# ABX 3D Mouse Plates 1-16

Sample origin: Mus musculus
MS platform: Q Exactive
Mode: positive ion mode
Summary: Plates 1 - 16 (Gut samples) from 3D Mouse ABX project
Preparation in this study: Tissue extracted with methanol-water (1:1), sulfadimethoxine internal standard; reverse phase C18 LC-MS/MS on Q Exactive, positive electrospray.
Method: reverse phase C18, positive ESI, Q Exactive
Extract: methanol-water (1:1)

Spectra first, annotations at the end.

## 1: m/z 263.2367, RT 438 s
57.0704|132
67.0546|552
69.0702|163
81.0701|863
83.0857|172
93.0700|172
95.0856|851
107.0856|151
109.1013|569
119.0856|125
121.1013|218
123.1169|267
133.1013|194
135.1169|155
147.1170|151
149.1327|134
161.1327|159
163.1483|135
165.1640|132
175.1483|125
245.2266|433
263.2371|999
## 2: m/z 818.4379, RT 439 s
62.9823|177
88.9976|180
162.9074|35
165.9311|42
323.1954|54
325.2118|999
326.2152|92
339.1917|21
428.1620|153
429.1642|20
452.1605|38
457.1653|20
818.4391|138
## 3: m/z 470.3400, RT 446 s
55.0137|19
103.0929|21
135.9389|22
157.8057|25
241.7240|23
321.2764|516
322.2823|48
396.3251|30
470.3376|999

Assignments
1 (263.2367): The ion is C18H31O+. Likely class: Fatty Acyls.
Peak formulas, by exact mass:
57.0704 C4H9+
67.0546 C5H7+
69.0702 C5H9+
81.0701 C6H9+
83.0857 C6H11+
93.0700 C7H9+
95.0856 C7H11+
107.0856 C8H11+
109.1013 C8H13+
119.0856 C9H11+
121.1013 C9H13+
123.1169 C9H15+
133.1013 C10H13+
135.1169 C10H15+
147.1170 C11H15+
149.1327 C11H17+
161.1327 C12H17+
163.1483 C12H19+
165.1640 C12H21+
175.1483 C13H19+
245.2266 C18H29+
263.2371 precursor
2 (818.4379): Unassigned.
3 (470.3400): Unassigned.
